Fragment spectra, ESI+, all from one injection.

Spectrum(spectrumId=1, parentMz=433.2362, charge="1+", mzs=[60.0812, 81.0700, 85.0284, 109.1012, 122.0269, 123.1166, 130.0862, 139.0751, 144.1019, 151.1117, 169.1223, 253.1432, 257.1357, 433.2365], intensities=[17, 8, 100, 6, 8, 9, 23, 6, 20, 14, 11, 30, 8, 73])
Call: Likely formula C20H36N2O6S ([M+H]+, ion C20H37N2O6S+). (p = 0.92). tR 3.0 min.
Chance of each structure for C20H36N2O6S [M+H]+: 14% CCCCCC=CC(CC(=O)OC(CC(=O)[O-])C[N+](C)(C)C)SCC(N)C(=O)O (in silico); 3% CCCCCC=CC(CC(=O)OC(CCC(=O)[O-])[N+](C)(C)C)SCC(N)C(=O)O (in silico); 83% something else
Peak formulas, by exact mass: 60.0812: C3H10N+; 81.0700: C6H9+; 85.0284: C4H5O2+; 109.1012: C8H13+; 122.0269: C3H8NO2S+; 123.1166: C9H15+; 130.0862: C6H12NO2+; 139.0751: C8H11O2+; 144.1019: C7H14NO2+; 151.1117: C10H15O+; 169.1223: C10H17O2+; 253.1432: C14H21O4+; 257.1357: C17H21S+; 433.2365: C20H37N2O6S+ precursor

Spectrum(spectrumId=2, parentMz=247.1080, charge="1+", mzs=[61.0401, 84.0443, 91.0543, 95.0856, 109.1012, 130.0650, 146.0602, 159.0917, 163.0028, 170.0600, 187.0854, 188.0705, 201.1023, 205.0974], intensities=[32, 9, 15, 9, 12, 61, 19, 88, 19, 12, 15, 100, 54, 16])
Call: Tentative: N-Acetyltryptophan (C13H14N2O3, [M+H]+), CC(=O)NC(Cc1c[nH]c2ccccc12)C(=O)O, or a close isomer. tR 2.9 min.
Peak formulas, by exact mass: 130.0650: C9H8N+; 146.0602: C9H8NO+; 159.0917: C10H11N2+ (C3H4O3 lost); 170.0600: C11H8NO+ (C2H7NO2 lost); 188.0705: C11H10NO2+ (C2H5NO lost); 201.1023: C12H13N2O+ (CH2O2 lost); 205.0974: C11H13N2O2+ (C2H2O lost)

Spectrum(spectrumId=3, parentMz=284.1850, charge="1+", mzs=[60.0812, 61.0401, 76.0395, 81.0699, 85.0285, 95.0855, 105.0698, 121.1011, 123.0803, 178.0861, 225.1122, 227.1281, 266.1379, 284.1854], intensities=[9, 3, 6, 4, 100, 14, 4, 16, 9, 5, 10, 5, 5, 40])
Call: Lipid: CAR 8:2 (C15H25NO4, [M+H]+). tR 2.9 min.
Peak formulas, by exact mass: 60.0812: C3H10N+; 76.0395: C2H6NO2+; 85.0285: C4H5O2+; 95.0855: C7H11+; 121.1011: C9H13+; 123.0803: C8H11O+; 225.1122: C12H17O4+ (C3H9N lost); 227.1281: C12H19O4+ (C3H7N lost); 284.1854: C15H26NO4+ precursor

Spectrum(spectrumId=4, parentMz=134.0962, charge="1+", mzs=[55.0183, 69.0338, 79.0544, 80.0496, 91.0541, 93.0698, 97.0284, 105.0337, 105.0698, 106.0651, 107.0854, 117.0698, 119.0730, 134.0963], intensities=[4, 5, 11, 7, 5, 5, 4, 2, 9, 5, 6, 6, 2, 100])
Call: The ion is C9H12N+. (p = 0.99). tR 3.0 min.
Peak formulas, by exact mass: 79.0544: C6H7+ (C3H5N lost); 80.0496: C5H6N+ (C4H6 lost); 91.0541: C7H7+ (C2H5N lost); 93.0698: C7H9+ (C2H3N lost); 105.0698: C8H9+ (CH3N lost); 106.0651: C7H8N+ (C2H4 lost); 107.0854: C8H11+ (HCN lost); 117.0698: C9H9+ (NH3 lost); 119.0730: C8H9N+•; 134.0963: C9H12N+ precursor

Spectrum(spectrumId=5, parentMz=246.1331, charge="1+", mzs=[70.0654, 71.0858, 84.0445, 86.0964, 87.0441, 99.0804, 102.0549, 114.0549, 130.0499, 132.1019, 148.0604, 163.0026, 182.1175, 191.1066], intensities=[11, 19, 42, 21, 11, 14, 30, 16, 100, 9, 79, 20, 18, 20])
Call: Glu-C6:0, C11H19NO5, [M+H]+, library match (level 2). SMILES CCCCCC(=O)NC(CCC(=O)O)C(=O)O. tR 2.7 min.
Peak formulas, by exact mass: 71.0858: C5H11+; 84.0445: C4H6NO+; 86.0964: C5H12N+; 87.0441: C4H7O2+; 99.0804: C6H11O+; 102.0549: C4H8NO2+; 114.0549: C5H8NO2+; 130.0499: C5H8NO3+; 132.1019: C6H14NO2+; 148.0604: C5H10NO4+ (C6H10O lost); 182.1175: C10H16NO2+ (CH2O2 + H2O lost)

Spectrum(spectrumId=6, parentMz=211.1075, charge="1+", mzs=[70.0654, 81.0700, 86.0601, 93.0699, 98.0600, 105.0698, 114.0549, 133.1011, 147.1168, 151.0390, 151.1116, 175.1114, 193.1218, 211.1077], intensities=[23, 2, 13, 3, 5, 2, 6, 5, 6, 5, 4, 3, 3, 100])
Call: Likely formula C10H14N2O3 ([M+H]+, ion C10H15N2O3+). (p = 0.97). tR 3.0 min.
Chance of each structure for C10H14N2O3 [M+H]+: 43% Cyclic-Pro-hyp, O=C1C2CC(O)CN2C(=O)C2CCCN12; 57% something else
Peak formulas, by exact mass: 70.0654: C4H8N+; 81.0700: C6H9+; 86.0601: C4H8NO+; 93.0699: C7H9+; 98.0600: C5H8NO+; 105.0698: C8H9+; 114.0549: C5H8NO2+ (C5H7NO lost); 151.0390: C8H7O3+ (C2H8N2 lost); 211.1077: C10H15N2O3+ precursor

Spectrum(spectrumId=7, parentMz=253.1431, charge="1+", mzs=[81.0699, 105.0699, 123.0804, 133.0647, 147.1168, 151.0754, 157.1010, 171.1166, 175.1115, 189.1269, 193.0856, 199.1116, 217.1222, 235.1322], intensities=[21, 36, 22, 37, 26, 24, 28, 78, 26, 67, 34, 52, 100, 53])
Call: The ion is C14H21O4+. (p = 1.00). tR 2.9 min.
Peak formulas, by exact mass: 81.0699: C6H9+; 105.0699: C8H9+; 123.0804: C8H11O+; 133.0647: C9H9O+; 147.1168: C11H15+; 151.0754: C9H11O2+; 157.1010: C12H13+ (C2H8O4 lost); 171.1166: C13H15+ (CH6O4 lost); 175.1115: C12H15O+ (C2H6O3 lost); 189.1269: C13H17O+ (CH2O2 + H2O lost); 193.0856: C11H13O3+ (C3H8O lost); 199.1116: C14H15O+ (3 H2O lost); 217.1222: C14H17O2+ (2 H2O lost); 235.1322: C14H19O3+ (H2O lost)

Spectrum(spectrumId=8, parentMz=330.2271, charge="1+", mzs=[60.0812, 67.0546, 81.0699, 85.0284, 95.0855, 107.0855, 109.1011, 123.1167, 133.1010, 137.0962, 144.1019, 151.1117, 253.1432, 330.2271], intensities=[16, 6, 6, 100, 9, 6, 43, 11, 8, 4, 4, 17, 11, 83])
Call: [M+H]+ of CAR 10:1;O, C17H31NO5 (rule-based lipid annotation). tR 2.7 min.
Peak formulas, by exact mass: 60.0812: C3H10N+; 67.0546: C5H7+; 81.0699: C6H9+; 85.0284: C4H5O2+; 95.0855: C7H11+; 107.0855: C8H11+; 109.1011: C8H13+; 123.1167: C9H15+; 133.1010: C10H13+; 137.0962: C9H13O+; 144.1019: C7H14NO2+; 151.1117: C10H15O+; 253.1432: C14H21O4+ (C3H11NO lost); 330.2271: C17H32NO5+ precursor

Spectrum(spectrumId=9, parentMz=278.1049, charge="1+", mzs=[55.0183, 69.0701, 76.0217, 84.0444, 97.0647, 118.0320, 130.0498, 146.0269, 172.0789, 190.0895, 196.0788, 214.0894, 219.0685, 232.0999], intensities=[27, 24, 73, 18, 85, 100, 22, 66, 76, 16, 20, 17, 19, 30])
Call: Likely formula C11H19NO5S ([M+H]+, ion C11H20NO5S+). Likely class: Carboxylic acids and derivatives. (p = 1.00). tR 2.9 min.
Chance of each structure for C11H19NO5S [M+H]+: 12% 6-(2-acetamido-2-carboxyethyl)sulfanylhexanoic acid, CC(=O)NC(CSCCCCCC(=O)O)C(=O)O; 12% CCCC(CC(=O)O)SCC(NC(C)=O)C(=O)O (in silico); 76% something else
Peak formulas, by exact mass: 55.0183: C3H3O+; 69.0701: C5H9+; 76.0217: C2H6NS+; 84.0444: C4H6NO+; 97.0647: C6H9O+; 118.0320: C4H8NOS+; 130.0498: C5H8NO3+; 146.0269: C5H8NO2S+; 172.0789: C8H14NOS+; 190.0895: C8H16NO2S+ (C3H4O3 lost); 196.0788: C10H14NOS+ (CH6O4 lost); 214.0894: C10H16NO2S+ (CH2O2 + H2O lost); 219.0685: C9H15O4S+ (C2H5NO lost); 232.0999: C10H18NO3S+ (CH2O2 lost)

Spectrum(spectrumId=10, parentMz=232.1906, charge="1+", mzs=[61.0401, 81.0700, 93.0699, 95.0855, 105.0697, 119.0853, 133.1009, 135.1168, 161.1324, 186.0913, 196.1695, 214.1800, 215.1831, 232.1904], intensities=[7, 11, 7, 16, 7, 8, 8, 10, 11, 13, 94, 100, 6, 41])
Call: Likely formula C12H25NO3 ([M+H]+, ion C12H26NO3+). (p = 0.81). tR 2.8 min.
Peak formulas, by exact mass: 81.0700: C6H9+; 93.0699: C7H9+; 95.0855: C7H11+; 105.0697: C8H9+; 119.0853: C9H11+; 133.1009: C10H13+ (C2H13NO3 lost); 135.1168: C10H15+ (C2H11NO3 lost); 161.1324: C12H17+ (H9NO3 lost); 196.1695: C12H22NO+ (2 H2O lost); 214.1800: C12H24NO2+ (H2O lost); 232.1904: C12H26NO3+ precursor

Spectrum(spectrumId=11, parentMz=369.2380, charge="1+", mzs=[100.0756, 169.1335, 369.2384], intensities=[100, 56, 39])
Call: Best ion formula, uncertain: C19H33N2O5+. (p = 0.90). tR 2.9 min.
Peak formulas, by exact mass: 100.0756: C5H10NO+; 169.1335: C9H17N2O+; 369.2384: C19H33N2O5+ precursor

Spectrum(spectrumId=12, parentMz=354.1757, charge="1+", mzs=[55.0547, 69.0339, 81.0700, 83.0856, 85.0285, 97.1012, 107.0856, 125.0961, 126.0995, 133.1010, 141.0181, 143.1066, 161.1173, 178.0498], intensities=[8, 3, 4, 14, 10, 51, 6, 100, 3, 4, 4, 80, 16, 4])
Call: Likely formula C14H24O9 ([M+NH4]+, ion C14H28NO9+). (p = 0.99). tR 2.9 min.
Peak formulas, by exact mass: 55.0547: C4H7+; 83.0856: C6H11+; 85.0285: C4H5O2+; 97.1012: C7H13+; 107.0856: C8H11+; 125.0961: C8H13O+; 141.0181: C6H5O4+; 143.1066: C8H15O2+; 161.1173: C8H17O3+

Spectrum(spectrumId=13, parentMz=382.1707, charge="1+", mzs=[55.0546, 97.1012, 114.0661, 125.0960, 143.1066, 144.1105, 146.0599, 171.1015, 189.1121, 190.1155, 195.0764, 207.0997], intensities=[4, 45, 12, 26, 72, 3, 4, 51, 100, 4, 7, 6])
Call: Likely formula C15H24O10 ([M+NH4]+, ion C15H28NO10+). (p = 0.97). tR 2.7 min.
Peak formulas, by exact mass: 97.1012: C7H13+; 125.0960: C8H13O+; 143.1066: C8H15O2+; 171.1015: C9H15O3+; 189.1121: C9H17O4+

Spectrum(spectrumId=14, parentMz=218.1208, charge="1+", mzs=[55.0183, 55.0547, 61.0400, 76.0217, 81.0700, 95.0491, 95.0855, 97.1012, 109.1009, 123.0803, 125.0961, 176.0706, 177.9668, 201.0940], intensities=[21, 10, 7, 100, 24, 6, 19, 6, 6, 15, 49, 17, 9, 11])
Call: Likely formula C10H19NO2S ([M+H]+, ion C10H20NO2S+). (p = 0.73). tR 2.8 min.
Peak formulas, by exact mass: 55.0183: C3H3O+; 55.0547: C4H7+; 76.0217: C2H6NS+; 81.0700: C6H9+; 95.0491: C6H7O+; 95.0855: C7H11+; 97.1012: C7H13+; 109.1009: C8H13+; 123.0803: C8H11O+ (C2H9NOS lost); 125.0961: C8H13O+ (C2H7NOS lost); 201.0940: C10H17O2S+ (NH3 lost)

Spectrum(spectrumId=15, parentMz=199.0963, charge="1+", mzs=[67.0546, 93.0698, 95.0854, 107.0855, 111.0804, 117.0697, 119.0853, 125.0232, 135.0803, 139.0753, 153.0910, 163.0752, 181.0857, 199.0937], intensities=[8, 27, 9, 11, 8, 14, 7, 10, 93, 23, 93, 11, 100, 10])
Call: Likely formula C10H14O4 ([M+H]+, ion C10H15O4+). (p = 0.98). tR 3.0 min.
Peak formulas, by exact mass: 67.0546: C5H7+; 93.0698: C7H9+; 95.0854: C7H11+; 107.0855: C8H11+ (C2H4O4 lost); 111.0804: C7H11O+ (C3H4O3 lost); 117.0697: C9H9+ (CH6O4 lost); 119.0853: C9H11+ (CH4O4 lost); 125.0232: C6H5O3+ (C4H10O lost); 135.0803: C9H11O+ (CH2O2 + H2O lost); 139.0753: C8H11O2+ (C2H4O2 lost); 153.0910: C9H13O2+ (CH2O2 lost); 163.0752: C10H11O2+ (2 H2O lost); 181.0857: C10H13O3+ (H2O lost)

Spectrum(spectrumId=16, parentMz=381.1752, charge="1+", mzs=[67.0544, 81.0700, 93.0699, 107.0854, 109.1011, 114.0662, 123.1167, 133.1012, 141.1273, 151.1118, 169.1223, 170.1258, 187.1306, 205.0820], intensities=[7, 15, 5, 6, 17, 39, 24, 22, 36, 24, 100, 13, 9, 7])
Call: Likely formula C16H28O10 ([M+H]+, ion C16H29O10+). (p = 0.96). tR 2.9 min.
Peak formulas, by exact mass: 67.0544: C5H7+; 81.0700: C6H9+; 93.0699: C7H9+; 107.0854: C8H11+; 109.1011: C8H13+; 123.1167: C9H15+; 133.1012: C10H13+; 141.1273: C9H17O+; 151.1118: C10H15O+; 169.1223: C10H17O2+

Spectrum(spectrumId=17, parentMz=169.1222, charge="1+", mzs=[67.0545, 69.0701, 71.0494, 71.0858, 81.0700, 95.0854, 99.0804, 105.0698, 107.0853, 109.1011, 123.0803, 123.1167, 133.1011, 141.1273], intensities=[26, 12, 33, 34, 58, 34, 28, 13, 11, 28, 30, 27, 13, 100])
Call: The ion is C10H17O2+. (p = 1.00) Co-elutes with scan 16, which gives this ion as a fragment: possibly formed in the source. tR 2.9 min.
Peak formulas, by exact mass: 67.0545: C5H7+; 69.0701: C5H9+; 71.0494: C4H7O+ (C6H10O lost); 71.0858: C5H11+ (C5H6O2 lost); 81.0700: C6H9+ (C4H8O2 lost); 95.0854: C7H11+ (C3H6O2 lost); 99.0804: C6H11O+ (C4H6O lost); 105.0698: C8H9+ (C2H8O2 lost); 107.0853: C8H11+ (C2H6O2 lost); 109.1011: C8H13+ (C2H4O2 lost); 123.0803: C8H11O+ (C2H6O lost); 123.1167: C9H15+ (CH2O2 lost); 133.1011: C10H13+ (2 H2O lost); 141.1273: C9H17O+ (CO lost)

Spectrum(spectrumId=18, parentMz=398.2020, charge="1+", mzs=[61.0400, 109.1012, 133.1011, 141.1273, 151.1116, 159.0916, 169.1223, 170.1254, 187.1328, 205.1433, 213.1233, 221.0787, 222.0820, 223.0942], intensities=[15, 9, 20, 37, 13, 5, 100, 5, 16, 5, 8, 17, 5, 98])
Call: Likely formula C16H28O10 ([M+NH4]+, ion C16H32NO10+). (p = 0.97). tR 2.9 min.
Peak formulas, by exact mass: 109.1012: C8H13+; 133.1011: C10H13+; 141.1273: C9H17O+; 151.1116: C10H15O+; 169.1223: C10H17O2+; 187.1328: C10H19O3+; 205.1433: C10H21O4+

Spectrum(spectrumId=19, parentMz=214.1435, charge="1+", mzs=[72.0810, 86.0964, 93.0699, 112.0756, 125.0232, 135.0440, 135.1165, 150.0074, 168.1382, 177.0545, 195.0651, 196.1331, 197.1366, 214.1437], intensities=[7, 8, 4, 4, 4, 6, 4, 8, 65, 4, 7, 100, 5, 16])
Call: Likely formula C11H19NO3 ([M+H]+, ion C11H20NO3+). (p = 0.91). tR 3.0 min.
Chance of each structure for C11H19NO3 [M+H]+: 9% CNC(=O)C1CCC(C)(C(=O)O)C1(C)C; 4% CNC(=O)C1(C)CCC(C(=O)O)C1(C)C; 87% something else
Peak formulas, by exact mass: 72.0810: C4H10N+; 86.0964: C5H12N+; 93.0699: C7H9+; 112.0756: C6H10NO+; 168.1382: C10H18NO+ (CH2O2 lost); 196.1331: C11H18NO2+ (H2O lost); 214.1437: C11H20NO3+ precursor

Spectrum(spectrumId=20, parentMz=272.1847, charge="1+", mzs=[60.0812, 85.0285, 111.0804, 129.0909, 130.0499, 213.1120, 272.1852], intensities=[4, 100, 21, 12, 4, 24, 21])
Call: [M+H]+ of CAR 7:1, C14H25NO4 (rule-based lipid annotation). tR 3.0 min.
Peak formulas, by exact mass: 85.0285: C4H5O2+; 111.0804: C7H11O+; 129.0909: C7H13O2+; 213.1120: C11H17O4+ (C3H9N lost); 272.1852: C14H26NO4+ precursor

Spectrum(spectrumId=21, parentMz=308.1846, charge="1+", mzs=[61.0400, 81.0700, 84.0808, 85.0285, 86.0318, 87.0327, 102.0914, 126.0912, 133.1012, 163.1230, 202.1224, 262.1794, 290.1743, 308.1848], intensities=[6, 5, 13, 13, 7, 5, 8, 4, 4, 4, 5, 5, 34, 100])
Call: The ion is C17H26NO4+. (p = 0.96). tR 2.9 min.
Peak formulas, by exact mass: 81.0700: C6H9+; 84.0808: C5H10N+; 85.0285: C4H5O2+; 102.0914: C5H12NO+; 126.0912: C7H12NO+; 133.1012: C10H13+; 202.1224: C13H16NO+; 262.1794: C16H24NO2+ (CH2O2 lost); 290.1743: C17H24NO3+ (H2O lost); 308.1848: C17H26NO4+ precursor

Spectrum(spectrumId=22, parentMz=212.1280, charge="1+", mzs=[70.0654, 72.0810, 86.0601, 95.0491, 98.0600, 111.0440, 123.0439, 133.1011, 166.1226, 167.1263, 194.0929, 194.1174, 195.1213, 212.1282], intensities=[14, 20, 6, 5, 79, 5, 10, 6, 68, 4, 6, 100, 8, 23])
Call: Likely formula C11H17NO3 ([M+H]+, ion C11H18NO3+). (p = 0.97). tR 2.7 min.
Peak formulas, by exact mass: 70.0654: C4H8N+; 72.0810: C4H10N+; 86.0601: C4H8NO+; 95.0491: C6H7O+; 98.0600: C5H8NO+; 111.0440: C6H7O2+; 123.0439: C7H7O2+ (C4H11NO lost); 133.1011: C10H13+ (CH5NO3 lost); 166.1226: C10H16NO+ (CH2O2 lost); 194.1174: C11H16NO2+ (H2O lost); 212.1282: C11H18NO3+ precursor

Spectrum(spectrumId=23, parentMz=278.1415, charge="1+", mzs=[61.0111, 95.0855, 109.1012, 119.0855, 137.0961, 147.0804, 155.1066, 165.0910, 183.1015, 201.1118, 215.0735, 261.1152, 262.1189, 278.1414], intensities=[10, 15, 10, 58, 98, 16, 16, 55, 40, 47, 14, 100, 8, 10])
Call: The ion is C12H24NO4S+. (p = 0.99). tR 2.7 min.
Peak formulas, by exact mass: 61.0111: C2H5S+; 95.0855: C7H11+; 109.1012: C8H13+; 119.0855: C9H11+; 137.0961: C9H13O+; 147.0804: C10H11O+; 155.1066: C9H15O2+; 165.0910: C10H13O2+; 183.1015: C10H15O3+ (C2H9NOS lost); 201.1118: C10H17O4+ (C2H7NS lost); 215.0735: C10H15O3S+ (C2H9NO lost); 261.1152: C12H21O4S+ (NH3 lost); 278.1414: C12H24NO4S+ precursor

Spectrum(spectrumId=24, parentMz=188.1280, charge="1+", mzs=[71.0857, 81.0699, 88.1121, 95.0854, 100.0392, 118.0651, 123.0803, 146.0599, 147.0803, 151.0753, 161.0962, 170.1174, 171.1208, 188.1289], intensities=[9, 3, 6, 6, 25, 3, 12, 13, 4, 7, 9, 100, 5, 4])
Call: Likely formula C9H17NO3 ([M+H]+, ion C9H18NO3+). (p = 0.98). tR 2.7 min.
Peak formulas, by exact mass: 71.0857: C5H11+; 88.1121: C5H14N+; 95.0854: C7H11+ (C2H7NO3 lost); 100.0392: C4H6NO2+ (C5H12O lost); 123.0803: C8H11O+ (CH7NO2 lost); 170.1174: C9H16NO2+ (H2O lost); 188.1289: C9H18NO3+ precursor

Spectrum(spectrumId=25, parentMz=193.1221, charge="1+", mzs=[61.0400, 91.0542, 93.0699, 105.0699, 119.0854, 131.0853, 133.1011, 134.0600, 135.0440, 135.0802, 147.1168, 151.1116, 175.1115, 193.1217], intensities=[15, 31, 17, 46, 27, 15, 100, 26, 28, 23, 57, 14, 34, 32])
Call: The ion is C12H17O2+. (p = 1.00). tR 3.0 min.
Peak formulas, by exact mass: 91.0542: C7H7+; 93.0699: C7H9+; 105.0699: C8H9+ (C4H8O2 lost); 119.0854: C9H11+ (C3H6O2 lost); 131.0853: C10H11+ (C2H6O2 lost); 133.1011: C10H13+ (C2H4O2 lost); 135.0440: C8H7O2+ (C4H10 lost); 135.0802: C9H11O+ (C3H6O lost); 147.1168: C11H15+ (CH2O2 lost); 151.1116: C10H15O+ (C2H2O lost); 175.1115: C12H15O+ (H2O lost); 193.1217: C12H17O2+ precursor

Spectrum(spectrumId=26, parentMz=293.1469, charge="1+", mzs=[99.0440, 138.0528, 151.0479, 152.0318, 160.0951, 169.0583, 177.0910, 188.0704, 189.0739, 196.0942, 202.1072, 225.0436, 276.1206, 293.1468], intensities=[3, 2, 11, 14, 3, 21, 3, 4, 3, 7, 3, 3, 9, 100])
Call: Likely formula C13H22N2O4 ([M+Na]+, ion C13H22N2NaO4+). (p = 0.96). tR 2.9 min.
Peak formulas, by exact mass: 99.0440: C5H7O2+; 138.0528: C5H9NNaO2+; 151.0479: C5H8N2NaO2+; 152.0318: C5H7NNaO3+; 169.0583: C5H10N2NaO3+; 177.0910: C11H13O2+; 188.0704: C11H10NO2+; 196.0942: C8H15NNaO3+ (C5H7NO lost); 202.1072: C9H16NO4+ (C4H6NNa lost); 276.1206: C13H19NNaO4+ (NH3 lost); 293.1468: C13H22N2NaO4+ precursor

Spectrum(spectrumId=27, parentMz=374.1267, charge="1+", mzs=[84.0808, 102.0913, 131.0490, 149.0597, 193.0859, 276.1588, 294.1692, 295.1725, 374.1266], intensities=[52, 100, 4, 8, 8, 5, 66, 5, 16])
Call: Likely formula C16H23NO7S ([M+H]+, ion C16H24NO7S+). (p = 0.94). tR 2.8 min.
Chance of each structure for C16H23NO7S [M+H]+: 46% O=C(CCCCc1ccc(O)c(OS(=O)(=O)O)c1)N1CCC(O)CC1; 3% O=C(CCCCc1ccc(O)c(OS(=O)(=O)O)c1)N1CCCC(O)C1 (in silico); 51% something else
Peak formulas, by exact mass: 84.0808: C5H10N+; 102.0913: C5H12NO+; 131.0490: C9H7O+; 149.0597: C9H9O2+; 193.0859: C11H13O3+; 276.1588: C16H22NO3+ (H2O4S lost); 294.1692: C16H24NO4+ (SO3 lost); 374.1266: C16H24NO7S+ precursor

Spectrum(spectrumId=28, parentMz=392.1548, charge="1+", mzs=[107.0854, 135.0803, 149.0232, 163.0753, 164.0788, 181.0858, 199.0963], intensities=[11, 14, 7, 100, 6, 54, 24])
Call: Likely formula C16H22O10 ([M+NH4]+, ion C16H26NO10+). (p = 0.99). tR 2.9 min.
Chance of each structure for C16H22O10 [M+NH4]+: 13% CC(=CC1C(C(=O)OC2OC(C(=O)O)C(O)C(O)C2O)C1(C)C)C(=O)O; 87% something else
Peak formulas, by exact mass: 107.0854: C8H11+; 135.0803: C9H11O+; 149.0232: C8H5O3+; 163.0753: C10H11O2+; 181.0858: C10H13O3+; 199.0963: C10H15O4+

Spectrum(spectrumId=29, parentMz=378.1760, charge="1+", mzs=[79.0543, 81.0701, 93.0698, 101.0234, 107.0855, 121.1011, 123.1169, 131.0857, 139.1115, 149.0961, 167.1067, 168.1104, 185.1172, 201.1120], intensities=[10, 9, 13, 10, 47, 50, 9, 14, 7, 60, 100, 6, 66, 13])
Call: Likely formula C16H24O9 ([M+NH4]+, ion C16H28NO9+). (p = 0.99). tR 2.8 min.
Peak formulas, by exact mass: 79.0543: C6H7+; 81.0701: C6H9+; 93.0698: C7H9+; 101.0234: C4H5O3+; 107.0855: C8H11+; 121.1011: C9H13+; 123.1169: C9H15+; 131.0857: C10H11+; 139.1115: C9H15O+; 149.0961: C10H13O+; 167.1067: C10H15O2+; 185.1172: C10H17O3+; 201.1120: C10H17O4+

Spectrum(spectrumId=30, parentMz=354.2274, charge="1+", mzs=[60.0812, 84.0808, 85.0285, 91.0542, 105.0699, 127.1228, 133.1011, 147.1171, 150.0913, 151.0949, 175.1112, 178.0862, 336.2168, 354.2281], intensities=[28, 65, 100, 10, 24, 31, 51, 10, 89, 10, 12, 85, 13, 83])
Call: acylcarnitine; CAR 12:3;O; C19H31NO5; [M+H]+. tR 3.0 min.
Peak formulas, by exact mass: 60.0812: C3H10N+; 84.0808: C5H10N+; 85.0285: C4H5O2+; 91.0542: C7H7+; 105.0699: C8H9+; 133.1011: C10H13+; 147.1171: C11H15+; 150.0913: C9H12NO+; 175.1112: C12H15O+; 178.0862: C10H12NO2+; 336.2168: C19H30NO4+ (H2O lost); 354.2281: C19H32NO5+ precursor

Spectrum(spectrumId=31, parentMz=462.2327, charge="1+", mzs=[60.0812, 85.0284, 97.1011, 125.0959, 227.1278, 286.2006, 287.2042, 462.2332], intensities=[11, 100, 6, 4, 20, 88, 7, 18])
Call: The ion is C21H36NO10+. (p = 0.99). tR 3.0 min.
Peak formulas, by exact mass: 60.0812: C3H10N+; 85.0284: C4H5O2+; 97.1011: C7H13+; 227.1278: C12H19O4+; 286.2006: C15H28NO4+; 462.2332: C21H36NO10+ precursor

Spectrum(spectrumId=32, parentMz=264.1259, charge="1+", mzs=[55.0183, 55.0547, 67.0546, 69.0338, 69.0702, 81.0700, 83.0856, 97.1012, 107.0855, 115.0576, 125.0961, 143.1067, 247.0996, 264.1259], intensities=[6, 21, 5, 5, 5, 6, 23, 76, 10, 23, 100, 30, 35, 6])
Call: The ion is C11H22NO4S+. Likely class: Carboxylic acids and derivatives. (p = 1.00). tR 3.0 min.
Peak formulas, by exact mass: 55.0183: C3H3O+; 55.0547: C4H7+; 67.0546: C5H7+; 69.0338: C4H5O+; 69.0702: C5H9+; 81.0700: C6H9+; 83.0856: C6H11+; 97.1012: C7H13+; 107.0855: C8H11+; 115.0576: C6H11S+; 125.0961: C8H13O+; 143.1067: C8H15O2+; 247.0996: C11H19O4S+ (NH3 lost); 264.1259: C11H22NO4S+ precursor

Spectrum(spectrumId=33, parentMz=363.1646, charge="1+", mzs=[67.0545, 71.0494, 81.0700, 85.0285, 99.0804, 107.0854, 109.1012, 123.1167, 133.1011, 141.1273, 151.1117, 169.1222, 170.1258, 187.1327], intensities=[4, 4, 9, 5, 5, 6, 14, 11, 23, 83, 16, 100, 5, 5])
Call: Likely formula C16H26O9 ([M+H]+, ion C16H27O9+). (p = 0.86). tR 2.9 min.
Peak formulas, by exact mass: 67.0545: C5H7+; 71.0494: C4H7O+; 81.0700: C6H9+; 85.0285: C4H5O2+; 99.0804: C6H11O+; 107.0854: C8H11+; 109.1012: C8H13+; 123.1167: C9H15+; 133.1011: C10H13+; 141.1273: C9H17O+; 151.1117: C10H15O+; 169.1222: C10H17O2+; 187.1327: C10H19O3+

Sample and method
Organism or sample type: Homo sapiens
MS platform: Q Exactive
Material: urine
Method: C18 RP-UHPLC, positive mode, Q Exactive
Project: IIN - Seed Urine Data
Tags: Urine, Diabetes, Human
Accession: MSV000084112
